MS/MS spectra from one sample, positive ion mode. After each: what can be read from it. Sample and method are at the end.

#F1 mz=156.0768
59.9756 (0.023) / 81.0444 (0.034) "C4H5N2+ loss of C2H5NO2" / 82.0523 (0.062) / 83.0603 (0.214) "C4H7N2+ loss of C2H3NO2" / 93.0446 (0.156) "C5H5N2+ loss of CH5NO2" / 95.0601 (0.092) "C5H7N2+ loss of CH3NO2" / 110.0712 (1.000) "C5H8N3+ histidine immonium" / 113.1070 (0.060)
156.0763 (0.123) "precursor"
Result: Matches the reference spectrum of histidine. Formula C6H9N3O2, ion [M+H]+, structure NC(Cc1cnc[nH]1)C(=O)O. Regioisomers cannot be ruled out by MS2. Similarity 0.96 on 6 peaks. It comes off at 8.3 min.

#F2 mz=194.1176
99.0380 (0.063) / 107.0488 (0.549) "C7H7O+ loss of C4H9NO" / 135.0437 (1.000) "C8H7O2+ loss of C3H9N" / 194.1170 (0.736) "precursor"
Result: Ion formula C11H16NO2+; adduct and structure open. Confidence 0.99. It comes off at 8.2 min.

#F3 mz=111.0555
70.0650 (0.212) / 77.0567 (0.066) / 81.0444 (0.252) "C4H5N2+ loss of CH2O" / 82.0524 (1.000) / 83.0602 (0.584) "C4H7N2+ loss of CO" / 89.9721 (0.056) / 93.0382 (0.055) / 111.0551 (0.794) "precursor"
Result: C5H7N2O+; most likely C5H6N2O as [M+H]+. No structure assigned. Likely class: Azoles. Confidence 0.97. It comes off at 8.7 min.
Candidates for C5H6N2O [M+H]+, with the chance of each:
- 48% Imidazole-4-acetaldehyde, O=CCc1c[nH]cn1
- 52% something else

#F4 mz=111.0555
52.9875 (0.031) / 70.0649 (0.129) / 81.0446 (0.197) "C4H5N2+ loss of CH2O" / 82.0524 (1.000) / 83.0603 (0.611) "C4H7N2+ loss of CO" / 96.8790 (0.035) / 111.0551 (0.789) "precursor"
Result: C5H7N2O+; most likely C5H6N2O as [M+H]+. No structure assigned. Likely class: Azoles. Confidence 0.99. It comes off at 8.2 min.
Candidates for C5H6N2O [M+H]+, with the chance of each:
- 49% Imidazole-4-acetaldehyde, O=CCc1c[nH]cn1
- 51% something else

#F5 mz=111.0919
62.8949 (0.028) / 70.0649 (0.123) "C4H8N+ loss of C2H3N" / 77.0858 (0.036) / 81.0446 (0.196) "C4H5N2+ loss of C2H6" / 82.0525 (1.000) / 83.0603 (0.558) "C4H7N2+ loss of C2H4" / 91.0502 (0.037) / 103.0986 (0.036)
111.0915 (0.481) "precursor"
Result: Ion formula C6H11N2+; adduct and structure open. Confidence 1.00. It comes off at 8.2 min.

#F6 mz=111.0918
62.8944 (0.061) / 70.0649 (0.182) "C4H8N+ loss of C2H3N" / 79.9915 (0.052) / 81.0445 (0.147) "C4H5N2+ loss of C2H6" / 82.0525 (0.939) / 83.0603 (0.534) "C4H7N2+ loss of C2H4" / 111.0915 (1.000) "precursor"
Result: Ion formula C6H11N2+; adduct and structure open. Confidence 1.00. It comes off at 8.7 min.

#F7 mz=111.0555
70.0648 (0.141) / 81.0447 (0.249) "C4H5N2+ loss of CH2O" / 82.0524 (1.000) / 83.0603 (0.678) "C4H7N2+ loss of CO" / 111.0551 (0.927) "precursor"
Result: C5H7N2O+; most likely C5H6N2O as [M+H]+. No structure assigned. Likely class: Azoles. Confidence 0.99. It comes off at 8.4 min.
Candidates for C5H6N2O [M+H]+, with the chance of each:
- 49% Imidazole-4-acetaldehyde, O=CCc1c[nH]cn1
- 51% something else

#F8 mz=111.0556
51.9509 (0.048) / 70.0649 (0.166) / 71.8922 (0.052) / 81.0444 (0.216) "C4H5N2+ loss of CH2O" / 82.0525 (1.000) / 83.0603 (0.626) "C4H7N2+ loss of CO" / 98.0767 (0.049) / 111.0551 (0.738) "precursor"
Result: C5H7N2O+; most likely C5H6N2O as [M+H]+. No structure assigned. Likely class: Azoles. Confidence 0.98. It comes off at 8.5 min.
Candidates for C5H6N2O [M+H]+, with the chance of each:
- 48% Imidazole-4-acetaldehyde, O=CCc1c[nH]cn1
- 52% something else

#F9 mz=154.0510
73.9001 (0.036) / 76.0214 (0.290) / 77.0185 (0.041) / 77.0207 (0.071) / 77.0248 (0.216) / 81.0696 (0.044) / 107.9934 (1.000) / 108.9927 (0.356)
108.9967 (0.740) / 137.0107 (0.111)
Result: Unknown. It comes off at 8.5 min.

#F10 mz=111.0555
70.0649 (0.121) / 81.0445 (0.195) "C4H5N2+ loss of CH2O" / 82.0525 (1.000) / 83.0603 (0.637) "C4H7N2+ loss of CO" / 111.0551 (0.800) "precursor"
Result: C5H7N2O+; most likely C5H6N2O as [M+H]+. No structure assigned. Likely class: Azoles. Confidence 0.99. It comes off at 8.4 min.
Candidates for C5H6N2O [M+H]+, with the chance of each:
- 49% Imidazole-4-acetaldehyde, O=CCc1c[nH]cn1
- 51% something else

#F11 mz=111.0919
56.0377 (0.040) / 70.0649 (0.105) "C4H8N+ loss of C2H3N" / 81.0445 (0.161) "C4H5N2+ loss of C2H6" / 82.0525 (1.000) / 83.0603 (0.612) "C4H7N2+ loss of C2H4" / 108.1406 (0.043) / 111.0915 (0.488) "precursor"
Result: Ion formula C6H11N2+; adduct and structure open. Confidence 1.00. It comes off at 8.2 min.

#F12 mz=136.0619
81.9277 (0.043) / 94.0398 (0.088) "C4H4N3+ loss of CH2N2" / 111.9318 (0.038) / 119.0350 (0.253) "C5H3N4+ loss of NH3" / 119.9959 (0.037) / 136.0614 (1.000) "precursor"
Result: Ion formula C5H6N5+; adduct and structure open. Likely class: Imidazopyrimidines. Confidence 1.00. It comes off at 8.7 min.

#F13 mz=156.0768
65.0527 (0.043) / 81.0445 (0.061) "C4H5N2+ loss of C2H5NO2" / 82.0522 (0.072) / 83.0602 (0.292) "C4H7N2+ loss of C2H3NO2" / 93.0446 (0.248) "C5H5N2+ loss of CH5NO2" / 95.0601 (0.060) "C5H7N2+ loss of CH3NO2" / 96.9358 (0.050) / 110.0711 (1.000) "C5H8N3+ histidine immonium"
113.1068 (0.132) / 156.0764 (0.090) "precursor"
Result: Level 2: histidine | C6H9N3O2 | [M+H]+ | NC(Cc1cnc[nH]1)C(=O)O A positional isomer or stereoisomer could give the same spectrum. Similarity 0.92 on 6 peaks. It comes off at 8.7 min.

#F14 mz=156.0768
81.0445 (0.034) "C4H5N2+ loss of C2H5NO2" / 82.0522 (0.075) / 83.0602 (0.234) "C4H7N2+ loss of C2H3NO2" / 93.0445 (0.156) "C5H5N2+ loss of CH5NO2" / 95.0602 (0.089) "C5H7N2+ loss of CH3NO2" / 109.9891 (0.065) / 110.0710 (1.000) "C5H8N3+ histidine immonium" / 110.9924 (0.071)
113.1069 (0.050) / 156.0762 (0.071) "precursor"
Result: [M+H]+ of histidine (C6H9N3O2); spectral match. n1c[nH]c(CC(N)C(=O)O)c1 Regioisomers cannot be ruled out by MS2. Belongs to Organic acids and derivatives > Carboxylic acids and derivatives. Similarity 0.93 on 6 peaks. It comes off at 8.4 min.

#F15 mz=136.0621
58.0264 (0.045) / 85.8927 (0.042) / 92.0241 (0.074) "C4H2N3+ loss of CH4N2" / 93.0937 (0.053) / 94.0395 (0.055) "C4H4N3+ loss of CH2N2" / 119.0349 (0.290) "C5H3N4+ loss of NH3" / 136.0615 (1.000) "precursor"
Result: Ion formula C5H6N5+; adduct and structure open. Confidence 1.00. It comes off at 8.6 min.

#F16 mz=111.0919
70.0649 (0.154) "C4H8N+ loss of C2H3N" / 81.0445 (0.207) "C4H5N2+ loss of C2H6" / 82.0524 (1.000) / 83.0603 (0.600) "C4H7N2+ loss of C2H4" / 87.8834 (0.047) / 111.0915 (0.668) "precursor"
Result: Ion formula C6H11N2+; adduct and structure open. Confidence 1.00. It comes off at 8.5 min.

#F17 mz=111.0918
63.0001 (0.049) / 70.0649 (0.196) "C4H8N+ loss of C2H3N" / 81.0446 (0.133) "C4H5N2+ loss of C2H6" / 82.0525 (1.000) / 83.0602 (0.661) "C4H7N2+ loss of C2H4" / 111.0915 (0.591) "precursor"
Result: Ion formula C6H11N2+; adduct and structure open. Confidence 1.00. It comes off at 8.4 min.

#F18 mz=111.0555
55.9725 (0.038) / 62.0822 (0.037) / 65.0782 (0.036) / 70.0649 (0.141) / 81.0448 (0.200) "C4H5N2+ loss of CH2O" / 82.0525 (1.000) / 83.0603 (0.561) "C4H7N2+ loss of CO" / 111.0552 (0.809) "precursor"
Result: C5H7N2O+; most likely C5H6N2O as [M+H]+. No structure assigned. Likely class: Azoles. Confidence 0.98. It comes off at 8.3 min.
Candidates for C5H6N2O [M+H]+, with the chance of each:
- 49% Imidazole-4-acetaldehyde, O=CCc1c[nH]cn1
- 51% something else

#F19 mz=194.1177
54.9421 (0.046) / 102.8876 (0.051) / 107.0490 (0.483) "C7H7O+ loss of C4H9NO" / 135.0438 (1.000) "C8H7O2+ loss of C3H9N" / 194.1170 (0.653) "precursor"
Result: Ion formula C11H16NO2+; adduct and structure open. Confidence 0.99. It comes off at 8.2 min.

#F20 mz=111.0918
59.9867 (0.041) / 65.0036 (0.044) / 70.0649 (0.176) "C4H8N+ loss of C2H3N" / 81.0445 (0.133) "C4H5N2+ loss of C2H6" / 82.0524 (1.000) / 83.0603 (0.616) "C4H7N2+ loss of C2H4" / 100.0518 (0.041) / 111.0915 (0.664) "precursor"
Result: Ion formula C6H11N2+; adduct and structure open. Confidence 1.00. It comes off at 8.3 min.

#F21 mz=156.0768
74.9438 (0.032) / 82.0523 (0.054) / 83.0602 (0.231) "C4H7N2+ loss of C2H3NO2" / 93.0446 (0.156) "C5H5N2+ loss of CH5NO2" / 95.0602 (0.108) "C5H7N2+ loss of CH3NO2" / 96.0810 (0.035) / 110.0711 (1.000) "C5H8N3+ histidine immonium" / 113.1070 (0.113)
127.1008 (0.032) / 156.0761 (0.119) "precursor"
Result: C6H9N3O2, seen as [M+H]+. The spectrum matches histidine, NC(Cc1cnc[nH]1)C(=O)O (MSI level 2). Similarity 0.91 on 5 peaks. It comes off at 8.6 min.

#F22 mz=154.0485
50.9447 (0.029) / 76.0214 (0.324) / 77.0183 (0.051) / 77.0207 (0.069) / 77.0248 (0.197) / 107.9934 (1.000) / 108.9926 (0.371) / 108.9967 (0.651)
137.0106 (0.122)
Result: Unassigned. It comes off at 8.5 min.

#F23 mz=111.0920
51.0299 (0.057) / 56.0828 (0.060) / 70.0649 (0.143) "C4H8N+ loss of C2H3N" / 81.0445 (0.235) "C4H5N2+ loss of C2H6" / 82.0525 (1.000) / 83.0603 (0.657) "C4H7N2+ loss of C2H4" / 111.0915 (0.941) "precursor"
Result: Ion formula C6H11N2+; adduct and structure open. Confidence 1.00. It comes off at 8.6 min.

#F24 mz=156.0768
57.0343 (0.026) / 81.0446 (0.033) / 82.0523 (0.082) / 83.0602 (0.247) "C4H7N2+ loss of C2H3NO2" / 93.0446 (0.156) "C5H5N2+ loss of CH5NO2" / 95.0600 (0.078) "C5H7N2+ loss of CH3NO2" / 110.0711 (1.000) "C5H8N3+ histidine immonium" / 113.1069 (0.095)
115.0944 (0.032) / 156.0759 (0.094) "precursor"
Result: [M+H]+, C6H9N3O2, NC(Cc1cnc[nH]1)C(=O)O, histidine [level 2]. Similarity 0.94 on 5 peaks. It comes off at 8.4 min.

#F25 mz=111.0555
70.0649 (0.239) / 81.0445 (0.196) "C4H5N2+ loss of CH2O" / 82.0525 (1.000) / 83.0603 (0.670) "C4H7N2+ loss of CO" / 111.0551 (0.701) "precursor"
Result: C5H7N2O+; most likely C5H6N2O as [M+H]+. No structure assigned. Confidence 0.98. It comes off at 8.6 min.
Candidates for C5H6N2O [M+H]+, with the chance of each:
- 49% Imidazole-4-acetaldehyde, O=CCc1c[nH]cn1
- 51% something else

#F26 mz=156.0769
70.0590 (0.028) / 81.0445 (0.030) / 82.0523 (0.069) / 83.0603 (0.246) "C4H7N2+ loss of C2H3NO2" / 93.0446 (0.210) "C5H5N2+ loss of CH5NO2" / 95.0601 (0.072) "C5H7N2+ loss of CH3NO2" / 96.0807 (0.028) / 110.0711 (1.000) "C5H8N3+ histidine immonium"
113.1070 (0.068) / 156.0761 (0.070) "precursor"
Result: Neutral formula C6H9N3O2 ([M+H]+); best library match histidine, SMILES NC(Cc1cnc[nH]1)C(=O)O. (Organic acids and derivatives > Carboxylic acids and derivatives). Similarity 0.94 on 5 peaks. It comes off at 8.2 min.

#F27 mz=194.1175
104.0963 (0.063) / 107.0490 (0.562) "C7H7O+ loss of C4H9NO" / 135.0437 (1.000) "C8H7O2+ loss of C3H9N" / 138.9783 (0.053) / 194.1167 (0.646) "precursor"
Result: Ion formula C11H16NO2+; adduct and structure open. Confidence 0.99. It comes off at 8.3 min.

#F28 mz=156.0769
51.0371 (0.027) / 82.0522 (0.082) / 83.0602 (0.246) "C4H7N2+ loss of C2H3NO2" / 93.0445 (0.170) "C5H5N2+ loss of CH5NO2" / 95.0602 (0.054) "C5H7N2+ loss of CH3NO2" / 109.9892 (0.060) / 110.0711 (1.000) "C5H8N3+ histidine immonium" / 110.9924 (0.038)
113.1070 (0.056) / 156.0763 (0.101) "precursor"
Result: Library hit: histidine; C6H9N3O2; [M+H]+; NC(Cc1cnc[nH]1)C(=O)O. Compound class: Organic acids and derivatives / Carboxylic acids and derivatives. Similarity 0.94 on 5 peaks. It comes off at 8.5 min.

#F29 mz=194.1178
53.0265 (0.049) / 60.9285 (0.080) / 83.0682 (0.065) / 107.0490 (0.529) "C7H7O+ loss of C4H9NO" / 107.9932 (0.193) / 135.0437 (1.000) "C8H7O2+ loss of C3H9N" / 194.1170 (0.641) "precursor"
Result: Ion formula C11H16NO2+; adduct and structure open. Confidence 0.98. It comes off at 8.6 min.

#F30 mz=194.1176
76.0213 (0.090) / 78.9553 (0.068) / 96.8585 (0.057) / 107.0489 (0.620) "C7H7O+ loss of C4H9NO" / 107.0750 (0.058) / 107.9935 (0.571) / 122.0015 (0.061) / 124.0752 (0.070) "C7H10NO+ loss of C4H6O"
135.0436 (1.000) "C8H7O2+ loss of C3H9N" / 194.1169 (0.728) "precursor"
Result: Ion formula C11H16NO2+; adduct and structure open. Confidence 0.98. It comes off at 8.5 min.

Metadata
Acquired on: Thermo Fusion
Run type: standard
Method: positive ion mode
Material: metabolite standards
Data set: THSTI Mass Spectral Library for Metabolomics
Keywords: metabolomics, standards
